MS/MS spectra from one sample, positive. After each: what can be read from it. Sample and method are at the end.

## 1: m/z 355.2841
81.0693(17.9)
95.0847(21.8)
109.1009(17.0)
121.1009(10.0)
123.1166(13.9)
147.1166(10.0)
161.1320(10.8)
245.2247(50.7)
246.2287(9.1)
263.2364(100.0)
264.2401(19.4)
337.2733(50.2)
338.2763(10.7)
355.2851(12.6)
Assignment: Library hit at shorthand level: MG 18:2 | C21H38O4 | [M+H]+. The chain is known only by its carbons and double bonds. tR 9.0 min.
Fragment ions: 81.0693 C6H9+ | 95.0847 C7H11+ | 109.1009 C8H13+ | 121.1009 C9H13+ | 123.1166 C9H15+ | 147.1166 C11H15+ | 161.1320 C12H17+ | 245.2247 C18H29+ | 263.2364 C18H31O+ | 337.2733 C21H37O3+ | 355.2851 C21H39O4+ (precursor)

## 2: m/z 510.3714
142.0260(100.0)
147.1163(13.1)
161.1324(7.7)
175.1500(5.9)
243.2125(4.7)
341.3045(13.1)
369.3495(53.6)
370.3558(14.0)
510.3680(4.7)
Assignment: Level 3: C29H52NO4P | [M+H]+ | C12(C)CCC3C(CC=C4CC(OP(=O)(O)OCCN)CCC43C)C1CCC2C(C)CCCC(C)C or isomer. tR 9.2 min.
Fragment ions: 142.0260 C2H9NO4P+ | 147.1163 C11H15+ | 161.1324 C12H17+ | 369.3495 C27H45+ | 510.3680 C29H53NO4P+ (precursor)

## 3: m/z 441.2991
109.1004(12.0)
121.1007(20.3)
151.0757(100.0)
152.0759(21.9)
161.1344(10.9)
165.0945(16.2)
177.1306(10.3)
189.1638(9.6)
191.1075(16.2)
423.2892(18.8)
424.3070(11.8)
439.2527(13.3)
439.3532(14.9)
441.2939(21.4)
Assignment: Composition C28H41O4+; not identified further. tR 9.3 min.
Chance of each structure for C28H40O4 [M+H]+: 13'-carboxy-gamma-tocotrienol, CC(=CCCC(C)=CCCC1(C)CCc2cc(O)c(C)c(C)c2O1)CCC=C(C)C(=O)O: 14% | CC(=CCCC(C)=CCCC1(C)CCc2c(C)c(O)cc(C)c2O1)CCC=C(C)C(=O)O: 8% | other: 78%
Fragment ions: 109.1004 C8H13+ | 121.1007 C9H13+ | 151.0757 C9H11O2+ | 189.1638 C14H21+ | 423.2892 C28H39O3+ | 441.2939 C28H41O4+ (precursor)

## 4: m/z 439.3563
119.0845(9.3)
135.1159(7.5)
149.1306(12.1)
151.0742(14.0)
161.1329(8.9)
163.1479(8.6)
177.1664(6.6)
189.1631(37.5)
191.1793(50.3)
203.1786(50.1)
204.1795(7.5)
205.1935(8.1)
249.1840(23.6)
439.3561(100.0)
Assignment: Composition C30H47O2+; not identified further. tR 9.4 min.
Fragment ions: 119.0845 C9H11+ | 135.1159 C10H15+ | 151.0742 C9H11O2+ | 161.1329 C12H17+ | 163.1479 C12H19+ | 189.1631 C14H21+ | 191.1793 C14H23+ | 203.1786 C15H23+ | 205.1935 C15H25+ | 249.1840 C16H25O2+ | 439.3561 C30H47O2+ (precursor)

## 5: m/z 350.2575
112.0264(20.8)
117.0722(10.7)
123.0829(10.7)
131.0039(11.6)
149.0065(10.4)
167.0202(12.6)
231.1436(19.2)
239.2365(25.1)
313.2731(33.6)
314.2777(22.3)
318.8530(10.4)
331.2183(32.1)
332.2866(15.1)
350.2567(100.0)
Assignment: Not annotated. tR 9.5 min.

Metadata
Organism or sample type: Mus musculus
Mass spectrometer: maXis
Study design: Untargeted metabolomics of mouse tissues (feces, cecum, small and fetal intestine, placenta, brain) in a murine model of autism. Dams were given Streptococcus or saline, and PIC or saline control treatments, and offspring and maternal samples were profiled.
Dataset: CalTech murine model autism study
